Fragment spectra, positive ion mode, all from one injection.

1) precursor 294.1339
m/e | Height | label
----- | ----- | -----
87.0442 | 12 | C4H7O2+
138.0915 | 12 | C8H12NO+ (C7H8O4 lost)
139.0392 | 9 | C7H7O3+ (C8H13NO2 lost)
150.0916 | 50 | C9H12NO+ (C6H8O4 lost)
202.1221 | 8 | C13H16NO+ (C2H4O4 lost)
230.1176 | 13 | C14H16NO2+ (CH2O2 + H2O lost)
248.1278 | 9 | C14H18NO3+ (CH2O2 lost)
258.1128 | 51 | C15H16NO3+ (2 H2O lost)
276.1234 | 88 | C15H18NO4+ (H2O lost)
294.1339 | 100 | precursor
Assignment: Ion C15H20NO5+, likely [M+H]+ of C15H19NO5; structure open. Confidence 0.83. RT 5.0 min.

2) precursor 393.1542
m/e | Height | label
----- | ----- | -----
255.1380 | 11 | C17H19O2+ (C3H6O6 lost)
283.1330 | 13 | C18H19O3+ (C2H6O5 lost)
301.1435 | 12 | C18H21O4+ (C2H4O4 lost)
311.1281 | 11 | C19H19O4+ (CH6O4 lost)
329.1386 | 20 | C19H21O5+ (CH2O2 + H2O lost)
347.1498 | 15 | C19H23O6+ (CH2O2 lost)
357.1322 | 15 | 
375.1450 | 24 | C20H23O7+ (H2O lost)
375.1826 | 11 | 
393.1532 | 100 | precursor
Assignment: The ion is C20H25O8+. Confidence 1.00. RT 5.3 min.

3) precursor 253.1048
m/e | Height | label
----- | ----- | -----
107.0468 | 100 | C5H8NaO+ (C6H10O4 lost)
147.0804 | 4 | C10H11O+ (CH7NaO4 lost)
175.0750 | 4 | 
177.0888 | 22 | C9H14NaO2+ (C2H4O3 lost)
193.0851 | 5 | C11H13O3+ (H5NaO2 lost)
195.0992 | 9 | C9H16NaO3+ (C2H2O2 lost)
207.1013 | 6 | 
235.0947 | 4 | 
235.1338 | 4 | 
253.1055 | 17 | precursor
Assignment: Ion C11H18NaO5+, likely [M+Na]+ of C11H18O5; structure open. This ion alone may not settle the call. Confidence 0.92. RT 4.8 min.

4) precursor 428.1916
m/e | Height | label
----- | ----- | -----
287.1279 | 42 | C17H19O4+ (C3H11NO5 lost)
329.1390 | 55 | C19H21O5+ (CH9NO4 lost)
333.1331 | 38 | C18H21O6+ (C2H9NO3 lost)
347.1495 | 80 | C19H23O6+ (CH7NO3 lost)
351.1436 | 35 | C18H23O7+ (C2H7NO2 lost)
357.1334 | 39 | C20H21O6+ (H9NO3 lost)
365.1599 | 54 | C19H25O7+ (CH5NO2 lost)
375.1440 | 97 | C20H23O7+ (2 H2O + NH3 lost)
393.1541 | 100 | C20H25O8+ (H2O + NH3 lost)
411.1668 | 54 | 
Assignment: Ion C20H30NO9+, likely [M+NH4]+ of C20H26O9; structure open. Confidence 0.97. RT 5.3 min.

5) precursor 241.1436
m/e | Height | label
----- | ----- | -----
121.0649 | 8 | C8H9O+ (C5H12O3 lost)
135.0804 | 25 | C9H11O+ (C4H10O3 lost)
163.0755 | 20 | C10H11O2+ (C3H10O2 lost)
163.1118 | 10 | C11H15O+ (C2H6O3 lost)
167.0704 | 18 | C9H11O3+ (C4H10O lost)
177.0911 | 10 | C11H13O2+ (C2H8O2 lost)
181.0860 | 100 | C10H13O3+ (C3H8O lost)
195.1017 | 16 | C11H15O3+ (C2H6O lost)
223.0969 | 10 | 
223.1329 | 11 | C13H19O3+ (H2O lost)
Assignment: Ion C13H21O4+, likely [M+H]+ of C13H20O4; structure open. Confidence 0.95. RT 4.9 min.

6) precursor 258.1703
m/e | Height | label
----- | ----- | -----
121.1013 | 56 | C9H13+ (C4H11NO4 lost)
159.1170 | 13 | C12H15+ (CH9NO4 lost)
161.1326 | 8 | C12H17+ (CH7NO4 lost)
163.0755 | 13 | C10H11O2+ (C3H13NO2 lost)
167.0705 | 10 | 
177.1275 | 22 | C12H17O+ (CH7NO3 lost)
195.1381 | 9 | C12H19O2+ (CH5NO2 lost)
205.1225 | 16 | C13H17O2+ (2 H2O + NH3 lost)
223.1332 | 84 | C13H19O3+ (H2O + NH3 lost)
241.1437 | 100 | C13H21O4+ (NH3 lost)
Assignment: Ion C13H24NO4+, likely [M+NH4]+ of C13H20O4; structure open. Confidence 0.99. RT 5.2 min.

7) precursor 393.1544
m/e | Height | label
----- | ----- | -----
197.1171 | 19 | C11H17O3+ (C9H8O5 lost)
241.1226 | 14 | C16H17O2+ (C4H8O6 lost)
283.1331 | 16 | C18H19O3+ (C2H6O5 lost)
301.1435 | 13 | C18H21O4+ (C2H4O4 lost)
311.1278 | 16 | C19H19O4+ (CH6O4 lost)
329.1393 | 25 | C19H21O5+ (CH2O2 + H2O lost)
347.1501 | 19 | C19H23O6+ (CH2O2 lost)
357.1335 | 19 | C20H21O6+ (2 H2O lost)
375.1443 | 33 | C20H23O7+ (H2O lost)
393.1540 | 100 | precursor
Assignment: The ion is C20H25O8+. Confidence 0.91. RT 5.0 min.

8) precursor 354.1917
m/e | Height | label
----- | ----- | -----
255.1385 | 16 | C17H19O2+ (CH9NO4 lost)
259.1331 | 17 | C16H19O3+ (C2H9NO3 lost)
273.1486 | 20 | C17H21O3+ (CH7NO3 lost)
275.1642 | 21 | C17H23O3+ (CH5NO3 lost)
283.1337 | 13 | C18H19O3+ (H9NO3 lost)
301.1434 | 29 | C18H21O4+ (2 H2O + NH3 lost)
319.1175 | 13 | 
319.1543 | 34 | C18H23O5+ (H2O + NH3 lost)
337.1279 | 16 | 
337.1649 | 100 | C18H25O6+ (NH3 lost)
Assignment: Ion C18H28NO6+, likely [M+NH4]+ of C18H24O6; structure open. Confidence 0.98. RT 5.4 min.

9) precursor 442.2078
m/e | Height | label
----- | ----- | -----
343.1543 | 64 | C20H23O5+ (CH9NO4 lost)
361.1272 | 64 | C19H21O7+ (C2H11NO2 lost)
361.1650 | 83 | C20H25O6+ (CH7NO3 lost)
371.1493 | 53 | C21H23O6+ (H9NO3 lost)
379.1367 | 68 | 
389.1210 | 60 | 
389.1607 | 100 | C21H25O7+ (2 H2O + NH3 lost)
407.1233 | 98 | 
407.1791 | 96 | 
425.1333 | 54 | 
Assignment: The ion is C21H32NO9+. Confidence 0.99. RT 5.1 min.

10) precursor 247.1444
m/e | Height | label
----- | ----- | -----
148.1120 | 3 | 
159.1170 | 3 | 
174.0916 | 14 | C11H12NO+ (C3H7NO lost)
174.1278 | 11 | C12H16N+ (C2H3NO2 lost)
176.1073 | 3 | 
202.1228 | 100 | C13H16NO+ (CH3NO lost)
212.1073 | 9 | C14H14NO+ (H2O + NH3 lost)
229.1357 | 4 | 
230.1179 | 30 | C14H16NO2+ (NH3 lost)
247.1449 | 66 | precursor
Assignment: The ion is C14H19N2O2+. Confidence 1.00. RT 5.0 min.

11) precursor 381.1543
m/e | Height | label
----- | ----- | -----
185.1326 | 30 | C14H17+ (C5H8O8 lost)
229.1224 | 31 | C15H17O2+ (C4H8O6 lost)
257.1172 | 36 | C16H17O3+ (C3H8O5 lost)
271.1331 | 38 | C17H19O3+ (C2H6O5 lost)
299.1283 | 44 | C18H19O4+ (CH6O4 lost)
317.1389 | 58 | C18H21O5+ (CH2O2 + H2O lost)
335.1496 | 33 | C18H23O6+ (CH2O2 lost)
345.1337 | 42 | C19H21O6+ (2 H2O lost)
363.1451 | 59 | C19H23O7+ (H2O lost)
381.1543 | 100 | precursor
Assignment: The ion is C19H25O8+. Confidence 1.00. RT 4.9 min.

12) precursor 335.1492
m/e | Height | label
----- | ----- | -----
215.1070 | 13 | C14H15O2+ (C4H8O4 lost)
229.1224 | 22 | C15H17O2+ (C3H6O4 lost)
243.1381 | 21 | C16H19O2+ (C2H4O4 lost)
257.1162 | 13 | 
271.1333 | 27 | C17H19O3+ (CH2O2 + H2O lost)
289.1442 | 21 | C17H21O4+ (CH2O2 lost)
299.1285 | 18 | C18H19O4+ (2 H2O lost)
317.1392 | 38 | C18H21O5+ (H2O lost)
317.1765 | 17 | 
335.1490 | 100 | precursor
Assignment: The ion is C18H23O6+. Confidence 1.00. RT 5.3 min.

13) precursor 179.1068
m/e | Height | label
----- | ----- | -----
91.0544 | 8 | C7H7+ (C4H8O2 lost)
93.0700 | 8 | C7H9+ (C4H6O2 lost)
105.0700 | 14 | C8H9+ (C3H6O2 lost)
107.0856 | 22 | C8H11+ (C3H4O2 lost)
119.0857 | 13 | C9H11+ (C2H4O2 lost)
133.1013 | 45 | C10H13+ (CH2O2 lost)
137.0963 | 8 | C9H13O+ (C2H2O lost)
151.1122 | 7 | C10H15O+ (CO lost)
161.0963 | 27 | C11H13O+ (H2O lost)
179.1066 | 100 | precursor
Assignment: The ion is C11H15O2+. Confidence 1.00. RT 5.0 min.

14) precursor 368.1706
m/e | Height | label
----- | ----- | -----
259.1333 | 24 | C16H19O3+ (C2H7NO4 lost)
287.1279 | 46 | C17H19O4+ (CH7NO3 lost)
305.1389 | 44 | C17H21O5+ (CH5NO2 lost)
315.1227 | 41 | C18H19O5+ (2 H2O + NH3 lost)
315.1593 | 28 | 
333.1334 | 88 | C18H21O6+ (H2O + NH3 lost)
333.1703 | 32 | 
350.1618 | 30 | 
351.1442 | 100 | C18H23O7+ (NH3 lost)
368.1725 | 43 | precursor
Assignment: The ion is C18H26NO7+. Confidence 1.00. RT 5.1 min.

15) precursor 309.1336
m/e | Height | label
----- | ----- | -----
117.0911 | 41 | C6H13O2+ (C10H8O4 lost)
203.1068 | 25 | C13H15O2+ (C3H6O4 lost)
217.1225 | 29 | C14H17O2+ (C2H4O4 lost)
245.1174 | 35 | C15H17O3+ (CH2O2 + H2O lost)
249.1116 | 25 | C14H17O4+ (C2H4O2 lost)
263.1283 | 28 | C15H19O4+ (CH2O2 lost)
273.1127 | 24 | C16H17O4+ (2 H2O lost)
291.1236 | 35 | C16H19O5+ (H2O lost)
291.1595 | 28 | 
309.1328 | 100 | precursor
Assignment: The ion is C16H21O6+. Confidence 1.00. RT 5.4 min.

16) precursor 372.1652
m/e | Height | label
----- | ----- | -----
263.1282 | 25 | C15H19O4+ (C2H7NO4 lost)
273.1120 | 29 | C16H17O4+ (CH9NO4 lost)
277.1072 | 27 | C15H17O5+ (C2H9NO3 lost)
291.1226 | 57 | C16H19O5+ (CH7NO3 lost)
309.1333 | 51 | C16H21O6+ (CH5NO2 lost)
319.1176 | 54 | C17H19O6+ (2 H2O + NH3 lost)
319.1543 | 35 | 
337.1279 | 100 | C17H21O7+ (H2O + NH3 lost)
337.1651 | 32 | 
355.1385 | 57 | C17H23O8+ (NH3 lost)
Assignment: Ion C17H26NO8+, likely [M+NH4]+ of C17H22O8; structure open. Confidence 0.96. RT 4.8 min.

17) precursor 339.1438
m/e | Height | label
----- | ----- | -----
229.1227 | 25 | C15H17O2+ (C2H6O5 lost)
233.1169 | 21 | C14H17O3+ (C3H6O4 lost)
247.1330 | 18 | C15H19O3+ (C2H4O4 lost)
257.1177 | 18 | C16H17O3+ (CH6O4 lost)
261.1130 | 19 | C15H17O4+ (C2H6O3 lost)
275.1282 | 36 | C16H19O4+ (CH2O2 + H2O lost)
293.1392 | 24 | C16H21O5+ (CH2O2 lost)
303.1231 | 27 | C17H19O5+ (2 H2O lost)
321.1338 | 39 | C17H21O6+ (H2O lost)
339.1427 | 100 | precursor
Assignment: The ion is C17H23O7+. Confidence 1.00. RT 5.1 min.

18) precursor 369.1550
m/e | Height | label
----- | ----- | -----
227.1068 | 42 | C15H15O2+ (C3H10O6 lost)
245.1175 | 55 | C15H17O3+ (C3H8O5 lost)
259.1329 | 54 | C16H19O3+ (C2H6O5 lost)
273.1124 | 44 | C16H17O4+ (C2H8O4 lost)
287.1280 | 73 | C17H19O4+ (CH6O4 lost)
291.1234 | 41 | C16H19O5+ (C2H6O3 lost)
305.1386 | 84 | C17H21O5+ (CH2O2 + H2O lost)
333.1337 | 75 | C18H21O6+ (2 H2O lost)
351.1446 | 84 | C18H23O7+ (H2O lost)
369.1531 | 100 | precursor
Assignment: Ion C18H25O8+, likely [M+H]+ of C18H24O8; structure open. Confidence 0.95. RT 4.9 min.

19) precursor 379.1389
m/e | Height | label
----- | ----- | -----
227.1068 | 15 | C15H15O2+ (C4H8O6 lost)
287.1286 | 15 | C17H19O4+ (C2H4O4 lost)
297.1485 | 15 | 
315.1230 | 21 | C18H19O5+ (CH2O2 + H2O lost)
315.1595 | 20 | 
333.1337 | 19 | C18H21O6+ (CH2O2 lost)
343.1546 | 19 | 
361.1285 | 29 | C19H21O7+ (H2O lost)
361.1671 | 26 | 
379.1373 | 100 | precursor
Assignment: The ion is C19H23O8+. Confidence 0.98. RT 5.1 min.

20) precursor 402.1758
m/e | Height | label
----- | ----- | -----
289.1075 | 38 | C16H17O5+ (C2H11NO4 lost)
303.1228 | 39 | C17H19O5+ (CH9NO4 lost)
307.1176 | 43 | C16H19O6+ (C2H9NO3 lost)
321.1334 | 60 | C17H21O6+ (CH7NO3 lost)
331.1174 | 34 | C18H19O6+ (H9NO3 lost)
339.1441 | 44 | C17H23O7+ (CH5NO2 lost)
349.1280 | 67 | C18H21O7+ (2 H2O + NH3 lost)
349.1650 | 36 | 
367.1388 | 100 | C18H23O8+ (H2O + NH3 lost)
385.1482 | 34 | 
Assignment: Ion C18H28NO9+, likely [M+NH4]+ of C18H24O9; structure open. Confidence 0.96. RT 4.9 min.

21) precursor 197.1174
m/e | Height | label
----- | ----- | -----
93.0699 | 10 | C7H9+ (C4H8O3 lost)
105.0700 | 6 | C8H9+ (C3H8O3 lost)
107.0856 | 35 | C8H11+ (C3H6O3 lost)
109.1012 | 6 | C8H13+ (C3H4O3 lost)
133.1012 | 35 | C10H13+ (CH2O2 + H2O lost)
135.1168 | 53 | C10H15+ (CH2O3 lost)
151.1119 | 6 | C10H15O+ (CH2O2 lost)
161.0962 | 30 | C11H13O+ (2 H2O lost)
179.1067 | 100 | C11H15O2+ (H2O lost)
197.1172 | 97 | precursor
Assignment: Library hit: Loliolide; C11H16O3; [M+H]+; CC1(C)CC(O)CC2(C)OC(=O)C=C12. (Organoheterocyclic compounds / Benzofurans). RT 5.0 min.

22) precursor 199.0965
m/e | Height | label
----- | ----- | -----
83.0857 | 34 | C6H11+ (C4H4O4 lost)
97.0649 | 100 | C6H9O+ (C4H6O3 lost)
107.0856 | 20 | C8H11+ (C2H4O4 lost)
109.0649 | 41 | C7H9O+ (C3H6O3 lost)
111.0805 | 19 | C7H11O+ (C3H4O3 lost)
139.0754 | 16 | C8H11O2+ (C2H4O2 lost)
141.0547 | 32 | C7H9O3+ (C3H6O lost)
153.0911 | 18 | C9H13O2+ (CH2O2 lost)
163.0755 | 27 | C10H11O2+ (2 H2O lost)
181.0857 | 16 | C10H13O3+ (H2O lost)
Assignment: The ion is C10H15O4+. Confidence 1.00. RT 4.8 min.

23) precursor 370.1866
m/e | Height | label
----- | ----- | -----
205.1466 | 36 | C13H19NO+•
271.1333 | 29 | C17H19O3+ (CH9NO4 lost)
289.1440 | 65 | C17H21O4+ (CH7NO3 lost)
307.1182 | 28 | C16H19O6+ (C2H9NO lost)
307.1548 | 47 | C17H23O5+ (CH5NO2 lost)
317.1392 | 60 | C18H21O5+ (2 H2O + NH3 lost)
335.1127 | 38 | 
335.1498 | 100 | C18H23O6+ (H2O + NH3 lost)
353.1226 | 28 | 
353.1609 | 76 | C18H25O7+ (NH3 lost)
Assignment: The ion is C18H28NO7+. Confidence 1.00. RT 5.4 min.

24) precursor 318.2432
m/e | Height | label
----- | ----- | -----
161.1326 | 3 | C12H17+ (C8H15NO2 lost)
173.1327 | 4 | C13H17+ (C7H15NO2 lost)
221.1538 | 4 | C14H21O2+ (C6H11N lost)
223.0967 | 4 | 
229.1954 | 6 | C17H25+ (C3H7NO2 lost)
255.1226 | 3 | 
269.1016 | 3 | 
283.1177 | 4 | 
289.2164 | 13 | C19H29O2+ (CH3N lost)
318.2426 | 100 | precursor
Assignment: The ion is C20H32NO2+. Confidence 0.99. RT 5.4 min.

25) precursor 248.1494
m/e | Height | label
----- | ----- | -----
83.0857 | 39 | C6H11+ (C5H11NO5 lost)
97.0648 | 39 | C6H9O+ (C5H13NO4 lost)
107.0855 | 6 | C8H11+ (C3H11NO5 lost)
109.0648 | 25 | C7H9O+ (C4H13NO4 lost)
125.0961 | 12 | C8H13O+ (C3H9NO4 lost)
141.0546 | 93 | 
153.0910 | 14 | C9H13O2+ (C2H9NO3 lost)
171.1016 | 7 | C9H15O3+ (C2H7NO2 lost)
181.0858 | 8 | C10H13O3+ (CH9NO2 lost)
199.0965 | 100 | C10H15O4+ (CH7NO lost)
Assignment: Ion C11H22NO5+, likely [M+NH4]+ of C11H18O5; structure open. Confidence 0.99. RT 4.7 min.

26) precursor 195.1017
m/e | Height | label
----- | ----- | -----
93.0699 | 11 | C7H9+ (C4H6O3 lost)
105.0699 | 7 | C8H9+ (C3H6O3 lost)
107.0856 | 22 | C8H11+ (C3H4O3 lost)
109.0649 | 14 | C7H9O+ (C4H6O2 lost)
121.1012 | 17 | C9H13+ (C2H2O3 lost)
131.0856 | 19 | C10H11+ (CH2O2 + H2O lost)
135.0805 | 18 | C9H11O+ (C2H4O2 lost)
149.0962 | 74 | C10H13O+ (CH2O2 lost)
177.0911 | 86 | C11H13O2+ (H2O lost)
195.1017 | 100 | precursor
Assignment: Ion C11H15O3+, likely [M+H]+ of C11H14O3; structure open. Confidence 0.92. RT 5.5 min.
Structure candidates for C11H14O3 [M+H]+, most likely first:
  Dehydrololiolide, (R)-, CC1(C)CC(=O)CC2(C)OC(=O)C=C12: 0.27
  something else: 0.73

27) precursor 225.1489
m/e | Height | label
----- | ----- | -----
85.0286 | 92 | C4H5O2+ (C9H16O lost)
99.0441 | 31 | C5H7O2+ (C8H14O lost)
123.0442 | 22 | C7H7O2+ (C6H14O lost)
123.0805 | 33 | 
123.1169 | 67 | C9H15+ (C4H6O3 lost)
161.0963 | 23 | C11H13O+ (C2H8O2 lost)
179.1068 | 39 | C11H15O2+ (C2H6O lost)
207.1021 | 45 | 
207.1381 | 100 | C13H19O2+ (H2O lost)
225.1469 | 31 | precursor
Assignment: The ion is C13H21O3+. Confidence 1.00. RT 5.2 min.

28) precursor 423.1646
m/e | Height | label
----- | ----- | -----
89.0598 | 68 | C4H9O2+
133.0861 | 43 | C6H13O3+
175.0757 | 21 | C11H11O2+
299.1284 | 18 | C18H19O4+ (C3H8O5 lost)
313.1438 | 17 | C19H21O4+ (C2H6O5 lost)
341.1390 | 23 | C20H21O5+ (CH6O4 lost)
359.1492 | 24 | C20H23O6+ (CH2O2 + H2O lost)
387.1425 | 23 | 
405.1529 | 34 | 
423.1650 | 100 | precursor
Assignment: Ion C21H27O9+, likely [M+H]+ of C21H26O9; structure open. Confidence 0.94. RT 5.2 min.

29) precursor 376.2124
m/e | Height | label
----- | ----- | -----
82.0654 | 2 | C5H8N+
93.0701 | 2 | C7H9+
107.0857 | 4 | C8H11+
153.0913 | 3 | C9H13O2+
206.1179 | 16 | C12H16NO2+ (C9H14O3 lost)
298.1808 | 2 | C19H24NO2+ (C2H6O3 lost)
316.1912 | 2 | C19H26NO3+ (C2H4O2 lost)
332.2227 | 5 | C20H30NO3+ (CO2 lost)
358.2019 | 10 | C21H28NO4+ (H2O lost)
376.2121 | 100 | precursor
Assignment: Ion C21H30NO5+, likely [M+H]+ of C21H29NO5; structure open. Confidence 0.75. RT 5.0 min.

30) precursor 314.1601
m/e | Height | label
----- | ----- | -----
187.1118 | 13 | C13H15O+ (C2H9NO5 lost)
189.1277 | 11 | 
215.1070 | 26 | C14H15O2+ (CH9NO4 lost)
219.1019 | 16 | C13H15O3+ (C2H9NO3 lost)
233.1176 | 27 | C14H17O3+ (CH7NO3 lost)
237.0761 | 22 | 
251.1280 | 17 | C14H19O4+ (CH5NO2 lost)
261.1125 | 86 | C15H17O4+ (2 H2O + NH3 lost)
279.1231 | 73 | C15H19O5+ (H2O + NH3 lost)
297.1335 | 100 | C15H21O6+ (NH3 lost)
Assignment: Level 3: related to the [M+NH4]+ ion of Ambrosic acid, C=C(C(=O)O)C1CC2(C)C(=O)CCC23OC1CC3C, with +O2 (+31.9898 Da). That gives C15H20O6 ([M+NH4]+). The formula is firmer than the structure. RT 5.2 min.

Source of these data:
Source given for the study: environmental samples
Acquired on: Q Exactive
Extract: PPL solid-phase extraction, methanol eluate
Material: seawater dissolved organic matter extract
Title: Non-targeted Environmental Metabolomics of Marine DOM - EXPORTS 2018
